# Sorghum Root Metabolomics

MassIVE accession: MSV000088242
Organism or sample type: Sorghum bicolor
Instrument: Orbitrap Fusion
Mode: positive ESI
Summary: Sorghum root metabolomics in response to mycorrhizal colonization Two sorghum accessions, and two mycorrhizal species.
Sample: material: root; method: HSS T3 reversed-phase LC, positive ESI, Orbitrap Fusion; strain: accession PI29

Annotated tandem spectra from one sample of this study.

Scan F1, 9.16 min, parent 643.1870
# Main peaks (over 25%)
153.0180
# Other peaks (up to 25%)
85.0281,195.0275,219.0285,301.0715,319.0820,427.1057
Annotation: Composition C28H35O17+; not identified further.
Fragment ions: m/z 219.0285 C11H7O5+; m/z 195.0275 C9H7O5+; m/z 153.0180 C7H5O4+

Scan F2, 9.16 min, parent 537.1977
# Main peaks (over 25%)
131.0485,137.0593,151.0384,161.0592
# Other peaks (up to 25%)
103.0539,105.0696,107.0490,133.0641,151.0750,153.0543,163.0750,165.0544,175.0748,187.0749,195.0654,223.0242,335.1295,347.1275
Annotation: Composition C26H33O12+; not identified further.
Fragment ions: m/z 195.0654 C10H11O4+; m/z 187.0749 C12H11O2+; m/z 175.0748 C11H11O2+; m/z 165.0544 C9H9O3+; m/z 163.0750 C10H11O2+; m/z 161.0592 C10H9O2+; m/z 153.0543 C8H9O3+; m/z 151.0750 C9H11O2+; m/z 151.0384 C8H7O3+; m/z 137.0593 C8H9O2+; m/z 133.0641 C9H9O+; m/z 131.0485 C9H7O+; m/z 107.0490 C7H7O+; m/z 105.0696 C8H9+; m/z 103.0539 C8H7+

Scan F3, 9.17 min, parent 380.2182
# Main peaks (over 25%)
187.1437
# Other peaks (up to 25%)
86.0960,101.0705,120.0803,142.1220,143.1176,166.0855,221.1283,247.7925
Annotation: Likely formula C19H29N3O5 ([M+H]+, ion C19H30N3O5+). Likely class: Polypeptides.
Fragment ions: m/z 221.1283 C12H17N2O2+ loss of C7H13NO3; m/z 187.1437 C9H19N2O2+ loss of C10H11NO3; m/z 166.0855 C9H12NO2+; m/z 143.1176 C7H15N2O+; m/z 142.1220 C8H16NO+; m/z 120.0803 C8H10N+; m/z 101.0705 C4H9N2O+; m/z 86.0960 C5H12N+
Chance of each structure for C19H29N3O5 [M+H]+: Thr-Ile-Phe, CCC(C)C(NC(=O)C(N)C(C)O)C(=O)NC(Cc1ccccc1)C(=O)O: 44%; Thr-Leu-Phe, CC(C)CC(NC(=O)C(N)C(C)O)C(=O)NC(Cc1ccccc1)C(=O)O: 7%; other: 49%

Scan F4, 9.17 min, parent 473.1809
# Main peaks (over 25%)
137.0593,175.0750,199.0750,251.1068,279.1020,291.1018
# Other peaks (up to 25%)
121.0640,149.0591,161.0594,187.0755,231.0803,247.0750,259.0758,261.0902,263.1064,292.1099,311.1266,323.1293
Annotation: Composition C25H29O9+; not identified further. Likely class: 2-arylbenzofuran flavonoids.
Fragment ions: m/z 311.1266 C19H19O4+ loss of C6H10O5; m/z 263.1064 C18H15O2+; m/z 261.0902 C18H13O2+; m/z 247.0750 C17H11O2+; m/z 231.0803 C17H11O+; m/z 199.0750 C13H11O2+; m/z 187.0755 C12H11O2+; m/z 175.0750 C11H11O2+; m/z 161.0594 C10H9O2+; m/z 149.0591 C9H9O2+; m/z 137.0593 C8H9O2+; m/z 121.0640 C8H9O+

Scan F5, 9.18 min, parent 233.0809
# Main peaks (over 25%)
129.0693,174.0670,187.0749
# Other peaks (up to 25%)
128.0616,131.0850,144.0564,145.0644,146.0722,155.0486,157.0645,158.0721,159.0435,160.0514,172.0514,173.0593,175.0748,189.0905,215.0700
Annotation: Composition C13H13O4+; not identified further. May be an in-source fragment.
Fragment ions: m/z 215.0700 C13H11O3+ loss of H2O; m/z 189.0905 C12H13O2+ loss of CO2; m/z 187.0749 C12H11O2+ loss of CH2O2; m/z 175.0748 C11H11O2+ loss of C2H2O2; m/z 174.0670 C11H10O2+•; m/z 173.0593 C11H9O2+ loss of C2H4O2; m/z 172.0514 C11H8O2+•; m/z 160.0514 C10H8O2+•; m/z 159.0435 C10H7O2+ loss of C3H6O2; m/z 158.0721 C11H10O+•; m/z 157.0645 C11H9O+ loss of C2H4O3; m/z 155.0486 C11H7O+ loss of C2H6O3; m/z 146.0722 C10H10O+•; m/z 145.0644 C10H9O+ loss of C3H4O3; m/z 144.0564 C10H8O+•; m/z 131.0850 C10H11+ loss of C3H2O4; m/z 129.0693 C10H9+ loss of C3H4O4; m/z 128.0616 C10H8+•

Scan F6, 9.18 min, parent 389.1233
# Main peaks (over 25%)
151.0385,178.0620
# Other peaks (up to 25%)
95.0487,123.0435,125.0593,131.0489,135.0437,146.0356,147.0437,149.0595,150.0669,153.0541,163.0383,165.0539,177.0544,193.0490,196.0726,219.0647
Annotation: Likely formula C20H20O8 ([M+H]+, ion C20H21O8+).
Fragment ions: m/z 219.0647 C12H11O4+ loss of C8H10O4; m/z 196.0726 C10H12O4+•; m/z 193.0490 C10H9O4+ loss of C10H12O4; m/z 178.0620 C10H10O3+•; m/z 177.0544 C10H9O3+; m/z 165.0539 C9H9O3+; m/z 163.0383 C9H7O3+; m/z 153.0541 C8H9O3+; m/z 151.0385 C8H7O3+; m/z 150.0669 C9H10O2+•; m/z 149.0595 C9H9O2+; m/z 147.0437 C9H7O2+; m/z 135.0437 C8H7O2+; m/z 131.0489 C9H7O+; m/z 125.0593 C7H9O2+; m/z 123.0435 C7H7O2+; m/z 95.0487 C6H7O+
Chance of each structure for C20H20O8 [M+H]+: COc1cc(C2Oc3cc(C=CC=O)cc(OC)c3OC2CO)cc(O)c1O: 16%; other: 84%

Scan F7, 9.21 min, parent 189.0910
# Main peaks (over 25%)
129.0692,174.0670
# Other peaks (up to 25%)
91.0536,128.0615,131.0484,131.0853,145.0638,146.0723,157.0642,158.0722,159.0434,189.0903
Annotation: Composition C12H13O2+; not identified further.
Fragment ions: m/z 189.0903 precursor; m/z 174.0670 C11H10O2+•; m/z 159.0434 C10H7O2+ loss of C2H6; m/z 158.0722 C11H10O+•; m/z 157.0642 C11H9O+ loss of CH4O; m/z 145.0638 C10H9O+ loss of C2H4O; m/z 131.0853 C10H11+ loss of C2H2O2; m/z 131.0484 C9H7O+ loss of C3H6O; m/z 129.0692 C10H9+ loss of C2H4O2; m/z 128.0615 C10H8+•; m/z 91.0536 C7H7+ loss of C5H6O2

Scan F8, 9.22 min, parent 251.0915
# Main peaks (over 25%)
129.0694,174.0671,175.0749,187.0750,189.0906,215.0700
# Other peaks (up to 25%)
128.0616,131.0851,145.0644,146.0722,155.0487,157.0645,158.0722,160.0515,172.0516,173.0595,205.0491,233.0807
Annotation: Likely formula C13H14O5 ([M+H]+, ion C13H15O5+).
Fragment ions: m/z 233.0807 C13H13O4+ loss of H2O; m/z 215.0700 C13H11O3+ loss of 2 H2O; m/z 205.0491 C11H9O4+ loss of C2H6O; m/z 189.0906 C12H13O2+ loss of CH2O3; m/z 187.0750 C12H11O2+ loss of CH2O2 + H2O; m/z 175.0749 C11H11O2+ loss of C2H4O3; m/z 174.0671 C11H10O2+•; m/z 173.0595 C11H9O2+ loss of C2H6O3; m/z 172.0516 C11H8O2+•; m/z 160.0515 C10H8O2+•; m/z 158.0722 C11H10O+•; m/z 157.0645 C11H9O+ loss of C2H6O4; m/z 155.0487 C11H7O+ loss of C2H8O4; m/z 145.0644 C10H9O+ loss of C3H6O4; m/z 131.0851 C10H11+ loss of C3H4O5; m/z 129.0694 C10H9+ loss of C3H6O5

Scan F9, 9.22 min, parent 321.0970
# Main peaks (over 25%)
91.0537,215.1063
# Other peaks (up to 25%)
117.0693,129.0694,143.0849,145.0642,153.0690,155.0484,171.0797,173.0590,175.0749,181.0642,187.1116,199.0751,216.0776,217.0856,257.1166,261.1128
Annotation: Best ion formula, uncertain: C16H17O7+.
Fragment ions: m/z 217.0856 C13H13O3+ loss of C3H4O4; m/z 216.0776 C13H12O3+•; m/z 215.1063 C14H15O2+ loss of C2H2O5; m/z 199.0751 C13H11O2+ loss of C3H6O5; m/z 187.1116 C13H15O+ loss of C3H2O6; m/z 181.0642 C13H9O+ loss of C3H8O6; m/z 175.0749 C11H11O2+ loss of C5H6O5; m/z 173.0590 C11H9O2+ loss of C5H8O5; m/z 171.0797 C12H11O+ loss of C4H6O6; m/z 155.0484 C11H7O+ loss of C5H10O6; m/z 153.0690 C12H9+ loss of C4H8O7; m/z 145.0642 C10H9O+ loss of C6H8O6; m/z 143.0849 C11H11+ loss of C5H6O7; m/z 129.0694 C10H9+ loss of C6H8O7; m/z 117.0693 C9H9+; m/z 91.0537 C7H7+

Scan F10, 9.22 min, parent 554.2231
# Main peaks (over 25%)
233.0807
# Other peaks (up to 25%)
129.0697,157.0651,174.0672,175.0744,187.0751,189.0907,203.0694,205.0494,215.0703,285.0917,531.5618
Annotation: Likely formula C26H32O12 ([M+NH4]+, ion C26H36NO12+). Likely class: Lignan glycosides.
Fragment ions: m/z 233.0807 C13H13O4+; m/z 215.0703 C13H11O3+; m/z 203.0694 C12H11O3+; m/z 189.0907 C12H13O2+; m/z 187.0751 C12H11O2+

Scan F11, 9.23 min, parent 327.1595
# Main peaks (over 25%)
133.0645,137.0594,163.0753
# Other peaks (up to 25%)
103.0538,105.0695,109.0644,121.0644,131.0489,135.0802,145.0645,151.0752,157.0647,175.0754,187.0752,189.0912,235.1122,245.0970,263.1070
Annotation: Composition C20H23O4+; not identified further.
Fragment ions: m/z 175.0754 C11H11O2+ loss of C9H12O2; m/z 163.0753 C10H11O2+ loss of C10H12O2; m/z 157.0647 C11H9O+ loss of C9H14O3; m/z 151.0752 C9H11O2+ loss of C11H12O2; m/z 145.0645 C10H9O+ loss of C10H14O3; m/z 137.0594 C8H9O2+ loss of C12H14O2; m/z 135.0802 C9H11O+ loss of C11H12O3; m/z 133.0645 C9H9O+ loss of C11H14O3; m/z 131.0489 C9H7O+ loss of C11H16O3; m/z 121.0644 C8H9O+; m/z 105.0695 C8H9+; m/z 103.0538 C8H7+
Chance of each structure: Secoisolariciresinol, COc1cc(CC(CO)C(CO)Cc2ccc(O)c(OC)c2)ccc1O as [M+H-2H2O]+: 30%; COc1ccc2c(c1)CC(C1COc3ccc(OC)cc3C1)CO2 as [M+H]+: 3%; other: 67%

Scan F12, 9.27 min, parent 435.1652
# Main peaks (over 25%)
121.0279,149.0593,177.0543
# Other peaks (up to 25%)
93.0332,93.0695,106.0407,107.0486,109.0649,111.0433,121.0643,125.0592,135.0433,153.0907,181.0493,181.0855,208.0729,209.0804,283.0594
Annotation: Composition C22H27O9+; not identified further.
Fragment ions: m/z 209.0804 C11H13O4+; m/z 181.0855 C10H13O3+; m/z 181.0493 C9H9O4+; m/z 177.0543 C10H9O3+; m/z 153.0907 C9H13O2+; m/z 149.0593 C9H9O2+; m/z 135.0433 C8H7O2+; m/z 125.0592 C7H9O2+; m/z 121.0643 C8H9O+; m/z 121.0279 C7H5O2+; m/z 107.0486 C7H7O+; m/z 93.0695 C7H9+; m/z 93.0332 C6H5O+
Chance of each structure for C22H26O9 [M+H]+: Inflatin D, COc1cc(=O)oc2c1C(OC1OC(C)C(C)c3oc(=O)cc(OC)c31)OC(C)C2C: 12%; other: 88%

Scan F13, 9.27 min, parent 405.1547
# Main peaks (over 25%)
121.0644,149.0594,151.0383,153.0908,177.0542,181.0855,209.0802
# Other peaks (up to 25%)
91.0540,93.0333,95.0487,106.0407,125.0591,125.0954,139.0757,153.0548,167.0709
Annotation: Likely formula C21H24O8 ([M+H]+, ion C21H25O8+).
Fragment ions: m/z 209.0802 C11H13O4+ loss of C10H12O4; m/z 181.0855 C10H13O3+; m/z 177.0542 C10H9O3+; m/z 153.0908 C9H13O2+; m/z 153.0548 C8H9O3+; m/z 151.0383 C8H7O3+; m/z 149.0594 C9H9O2+; m/z 139.0757 C8H11O2+; m/z 125.0954 C8H13O+; m/z 125.0591 C7H9O2+; m/z 121.0644 C8H9O+; m/z 106.0407 C7H6O+•; m/z 95.0487 C6H7O+; m/z 93.0333 C6H5O+; m/z 91.0540 C7H7+
Chance of each structure for C21H24O8 [M+H]+: Mallotophenone, COc1c(C)c(O)c(C(C)=O)c(O)c1Cc1c(O)c(C(C)=O)c(O)c(C)c1OC: 35%; other: 65%

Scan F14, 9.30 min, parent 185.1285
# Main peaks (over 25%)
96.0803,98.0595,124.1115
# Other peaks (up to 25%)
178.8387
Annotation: Composition C9H17N2O2+; not identified further.
Fragment ions: m/z 124.1115 C8H14N+ loss of CH3NO2; m/z 98.0595 C5H8NO+ loss of C4H9NO; m/z 96.0803 C6H10N+ loss of C3H7NO2

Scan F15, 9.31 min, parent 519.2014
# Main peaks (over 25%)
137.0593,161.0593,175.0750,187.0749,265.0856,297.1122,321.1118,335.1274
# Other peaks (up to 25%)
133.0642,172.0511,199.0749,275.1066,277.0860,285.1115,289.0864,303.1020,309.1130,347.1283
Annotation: Composition C30H31O8+; not identified further.
Fragment ions: m/z 335.1274 C21H19O4+ loss of C9H12O4; m/z 321.1118 C20H17O4+ loss of C10H14O4; m/z 285.1115 C17H17O4+; m/z 275.1066 C19H15O2+; m/z 265.0856 C17H13O3+; m/z 199.0749 C13H11O2+; m/z 187.0749 C12H11O2+; m/z 175.0750 C11H11O2+; m/z 172.0511 C11H8O2+•; m/z 161.0593 C10H9O2+; m/z 137.0593 C8H9O2+; m/z 133.0642 C9H9O+

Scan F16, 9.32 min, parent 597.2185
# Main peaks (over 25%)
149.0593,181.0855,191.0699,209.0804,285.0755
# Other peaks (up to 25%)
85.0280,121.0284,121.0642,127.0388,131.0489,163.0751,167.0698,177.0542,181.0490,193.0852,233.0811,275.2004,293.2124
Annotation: Composition C28H37O14+; not identified further.
Fragment ions: m/z 285.0755 C16H13O5+; m/z 275.2004 C18H27O2+; m/z 209.0804 C11H13O4+; m/z 193.0852 C11H13O3+; m/z 191.0699 C11H11O3+; m/z 181.0855 C10H13O3+; m/z 181.0490 C9H9O4+; m/z 177.0542 C10H9O3+; m/z 167.0698 C9H11O3+; m/z 163.0751 C10H11O2+; m/z 149.0593 C9H9O2+; m/z 131.0489 C9H7O+; m/z 127.0388 C6H7O3+; m/z 121.0642 C8H9O+; m/z 121.0284 C7H5O2+; m/z 85.0280 C4H5O2+

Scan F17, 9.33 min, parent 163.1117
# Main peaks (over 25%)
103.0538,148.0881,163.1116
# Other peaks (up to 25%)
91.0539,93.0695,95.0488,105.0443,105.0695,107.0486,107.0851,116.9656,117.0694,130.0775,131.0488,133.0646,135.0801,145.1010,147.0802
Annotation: Composition C11H15O+; not identified further.
Fragment ions: m/z 163.1116 precursor; m/z 148.0881 C10H12O+•; m/z 147.0802 C10H11O+ loss of CH4; m/z 145.1010 C11H13+ loss of H2O; m/z 135.0801 C9H11O+ loss of C2H4; m/z 133.0646 C9H9O+ loss of C2H6; m/z 117.0694 C9H9+ loss of C2H6O; m/z 107.0851 C8H11+ loss of C3H4O; m/z 107.0486 C7H7O+ loss of C4H8; m/z 105.0695 C8H9+ loss of C3H6O; m/z 103.0538 C8H7+ loss of C3H8O; m/z 95.0488 C6H7O+ loss of C5H8; m/z 93.0695 C7H9+ loss of C4H6O; m/z 91.0539 C7H7+ loss of C4H8O

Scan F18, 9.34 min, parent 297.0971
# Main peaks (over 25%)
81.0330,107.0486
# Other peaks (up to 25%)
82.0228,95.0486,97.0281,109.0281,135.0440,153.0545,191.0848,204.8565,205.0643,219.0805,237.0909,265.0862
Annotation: Composition C14H17O7+; not identified further.
Fragment ions: m/z 153.0545 C8H9O3+ loss of C6H8O4; m/z 135.0440 C8H7O2+ loss of C6H10O5; m/z 109.0281 C6H5O2+ loss of C8H12O5; m/z 107.0486 C7H7O+ loss of C7H10O6; m/z 97.0281 C5H5O2+; m/z 95.0486 C6H7O+; m/z 81.0330 C5H5O+

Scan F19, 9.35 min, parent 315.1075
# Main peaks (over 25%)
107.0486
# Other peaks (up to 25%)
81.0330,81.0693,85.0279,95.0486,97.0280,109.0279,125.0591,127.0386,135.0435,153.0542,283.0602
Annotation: Likely formula C14H18O8 ([M+H]+, ion C14H19O8+).
Fragment ions: m/z 153.0542 C8H9O3+ loss of C6H10O5; m/z 135.0435 C8H7O2+ loss of C6H12O6; m/z 107.0486 C7H7O+; m/z 95.0486 C6H7O+; m/z 85.0279 C4H5O2+; m/z 81.0330 C5H5O+

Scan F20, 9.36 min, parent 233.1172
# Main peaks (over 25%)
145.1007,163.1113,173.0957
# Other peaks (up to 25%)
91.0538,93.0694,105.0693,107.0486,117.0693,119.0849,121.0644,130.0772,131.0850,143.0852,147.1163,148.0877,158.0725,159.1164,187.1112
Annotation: Likely formula C14H16O3 ([M+H]+, ion C14H17O3+).
Fragment ions: m/z 187.1112 C13H15O+ loss of CH2O2; m/z 173.0957 C12H13O+ loss of C2H4O2; m/z 163.1113 C11H15O+ loss of C3H2O2; m/z 159.1164 C12H15+ loss of C2H2O3; m/z 147.1163 C11H15+ loss of C3H2O3; m/z 145.1007 C11H13+ loss of C3H4O3; m/z 143.0852 C11H11+ loss of C3H6O3; m/z 131.0850 C10H11+ loss of C4H6O3; m/z 121.0644 C8H9O+ loss of C6H8O2; m/z 119.0849 C9H11+ loss of C5H6O3; m/z 117.0693 C9H9+ loss of C5H8O3; m/z 107.0486 C7H7O+ loss of C7H10O2; m/z 105.0693 C8H9+ loss of C6H8O3; m/z 93.0694 C7H9+ loss of C7H8O3; m/z 91.0538 C7H7+ loss of C7H10O3

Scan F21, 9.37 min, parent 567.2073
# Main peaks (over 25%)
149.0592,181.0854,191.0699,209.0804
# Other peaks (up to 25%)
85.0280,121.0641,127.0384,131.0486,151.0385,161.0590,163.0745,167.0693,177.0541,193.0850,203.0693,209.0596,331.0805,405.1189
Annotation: Composition C27H35O13+; not identified further.
Fragment ions: m/z 331.0805 C17H15O7+; m/z 209.0804 C11H13O4+; m/z 209.0596 C14H9O2+; m/z 203.0693 C12H11O3+; m/z 193.0850 C11H13O3+; m/z 191.0699 C11H11O3+; m/z 181.0854 C10H13O3+; m/z 177.0541 C10H9O3+; m/z 167.0693 C9H11O3+; m/z 163.0745 C10H11O2+; m/z 161.0590 C10H9O2+; m/z 151.0385 C8H7O3+; m/z 149.0592 C9H9O2+; m/z 131.0486 C9H7O+; m/z 127.0384 C6H7O3+; m/z 121.0641 C8H9O+; m/z 85.0280 C4H5O2+

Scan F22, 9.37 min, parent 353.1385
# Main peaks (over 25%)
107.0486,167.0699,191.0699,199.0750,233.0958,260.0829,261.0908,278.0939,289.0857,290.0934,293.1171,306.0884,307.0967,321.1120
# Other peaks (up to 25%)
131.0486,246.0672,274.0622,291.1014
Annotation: Composition C21H21O5+; not identified further.
Fragment ions: m/z 306.0884 C19H14O4+•; m/z 293.1171 C19H17O3+ loss of C2H4O2; m/z 291.1014 C19H15O3+ loss of C2H6O2; m/z 290.0934 C19H14O3+•; m/z 289.0857 C19H13O3+ loss of C2H8O2; m/z 274.0622 C18H10O3+•; m/z 261.0908 C18H13O2+ loss of C3H8O3; m/z 260.0829 C18H12O2+•; m/z 246.0672 C17H10O2+•; m/z 233.0958 C17H13O+ loss of C4H8O4; m/z 199.0750 C13H11O2+ loss of C8H10O3; m/z 191.0699 C11H11O3+ loss of C10H10O2; m/z 167.0699 C9H11O3+ loss of C12H10O2; m/z 131.0486 C9H7O+; m/z 107.0486 C7H7O+

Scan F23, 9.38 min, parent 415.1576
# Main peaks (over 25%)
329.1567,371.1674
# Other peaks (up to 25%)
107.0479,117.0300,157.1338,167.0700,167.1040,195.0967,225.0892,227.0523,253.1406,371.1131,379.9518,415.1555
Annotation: Likely formula C17H28O10 ([M+Na]+, ion C17H28NaO10+).
Fragment ions: m/z 415.1555 precursor; m/z 371.1674 C16H28NaO8+ loss of CO2; m/z 329.1567 C14H26NaO7+ loss of C3H2O3; m/z 253.1406 C12H22NaO4+ loss of C5H6O6; m/z 227.0523 C8H12NaO6+ loss of C9H16O4; m/z 167.1040 C8H16NaO2+; m/z 167.0700 C9H11O3+; m/z 107.0479 C7H7O+

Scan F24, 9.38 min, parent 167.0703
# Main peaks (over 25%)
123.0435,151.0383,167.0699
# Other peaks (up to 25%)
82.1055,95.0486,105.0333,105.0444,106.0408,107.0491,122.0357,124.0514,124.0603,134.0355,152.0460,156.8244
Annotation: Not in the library, but it fragments like 4-Allylpyrocatechol (C=CCc1ccc(O)c(O)c1) offset by +15.9949 = +O. Likely C9H10O3, observed as [M+H]+. Reads as an extra oxygen (hydroxylated or oxidized form). The link is tentative. May be an in-source fragment of F22.
Fragment ions: m/z 167.0699 precursor; m/z 152.0460 C8H8O3+•; m/z 151.0383 C8H7O3+ loss of CH4; m/z 124.0514 C7H8O2+•; m/z 123.0435 C7H7O2+ loss of C2H4O; m/z 122.0357 C7H6O2+•; m/z 107.0491 C7H7O+ loss of C2H4O2; m/z 106.0408 C7H6O+•; m/z 105.0333 C7H5O+ loss of C2H6O2; m/z 95.0486 C6H7O+ loss of C3H4O2

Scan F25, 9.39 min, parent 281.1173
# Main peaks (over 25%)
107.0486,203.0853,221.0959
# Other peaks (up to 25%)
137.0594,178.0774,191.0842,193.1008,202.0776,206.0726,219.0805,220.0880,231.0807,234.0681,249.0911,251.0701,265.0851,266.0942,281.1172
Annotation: Composition C18H17O3+; not identified further.
Fragment ions: m/z 281.1172 precursor; m/z 251.0701 C16H11O3+ loss of C2H6; m/z 221.0959 C16H13O+ loss of C2H4O2; m/z 219.0805 C16H11O+ loss of C2H6O2; m/z 206.0726 C15H10O+•; m/z 203.0853 C16H11+ loss of C2H6O3; m/z 202.0776 C16H10+•; m/z 193.1008 C15H13+ loss of C3H4O3; m/z 178.0774 C14H10+•; m/z 137.0594 C8H9O2+ loss of C10H8O; m/z 107.0486 C7H7O+ loss of C11H10O2

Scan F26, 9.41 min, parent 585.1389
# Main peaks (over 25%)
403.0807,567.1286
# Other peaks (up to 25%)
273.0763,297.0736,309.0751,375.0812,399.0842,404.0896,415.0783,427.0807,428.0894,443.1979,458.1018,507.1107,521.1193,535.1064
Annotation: Best formula C23H18F2N10O7 as [M+H]+; not identified further.
Fragment ions: m/z 567.1286 C23H17F2N10O6+ loss of H2O; m/z 507.1107 C20H15N10O7+ loss of C3H4F2; m/z 427.0807 C16H9F2N10O3+ loss of C7H10O4

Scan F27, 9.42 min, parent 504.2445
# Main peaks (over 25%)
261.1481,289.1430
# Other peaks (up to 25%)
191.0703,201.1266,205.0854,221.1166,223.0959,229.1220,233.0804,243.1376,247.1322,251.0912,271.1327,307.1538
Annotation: Likely formula C23H34O11 ([M+NH4]+, ion C23H38NO11+).
Fragment ions: m/z 271.1327 C17H19O3+; m/z 261.1481 C16H21O3+; m/z 251.0912 C13H15O5+; m/z 247.1322 C15H19O3+; m/z 243.1376 C16H19O2+; m/z 233.0804 C13H13O4+; m/z 229.1220 C15H17O2+; m/z 223.0959 C12H15O4+; m/z 205.0854 C12H13O3+; m/z 201.1266 C14H17O+

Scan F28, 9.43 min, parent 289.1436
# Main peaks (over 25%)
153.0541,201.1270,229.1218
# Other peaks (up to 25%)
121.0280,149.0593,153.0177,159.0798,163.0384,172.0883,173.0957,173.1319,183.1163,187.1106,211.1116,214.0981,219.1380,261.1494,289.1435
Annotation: Composition C17H21O4+; not identified further.
Fragment ions: m/z 289.1435 precursor; m/z 229.1218 C15H17O2+ loss of C2H4O2; m/z 219.1380 C14H19O2+ loss of C3H2O2; m/z 214.0981 C14H14O2+•; m/z 211.1116 C15H15O+ loss of C2H6O3; m/z 201.1270 C14H17O+ loss of C3H4O3; m/z 187.1106 C13H15O+ loss of C4H6O3; m/z 183.1163 C14H15+ loss of C3H6O4; m/z 173.1319 C13H17+ loss of C4H4O4; m/z 173.0957 C12H13O+ loss of C5H8O3; m/z 163.0384 C9H7O3+ loss of C8H14O; m/z 159.0798 C11H11O+ loss of C6H10O3; m/z 153.0541 C8H9O3+ loss of C9H12O; m/z 153.0177 C7H5O4+ loss of C10H16; m/z 149.0593 C9H9O2+ loss of C8H12O2; m/z 121.0280 C7H5O2+ loss of C10H16O2

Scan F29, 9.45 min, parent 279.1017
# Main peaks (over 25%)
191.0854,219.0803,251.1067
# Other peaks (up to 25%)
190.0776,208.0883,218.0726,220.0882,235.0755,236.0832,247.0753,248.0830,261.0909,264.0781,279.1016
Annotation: Composition C18H15O3+; not identified further.
Fragment ions: m/z 279.1016 precursor; m/z 251.1067 C17H15O2+ loss of CO; m/z 247.0753 C17H11O2+ loss of CH4O; m/z 236.0832 C16H12O2+•; m/z 219.0803 C16H11O+ loss of C2H4O2; m/z 218.0726 C16H10O+•; m/z 191.0854 C15H11+ loss of C3H4O3
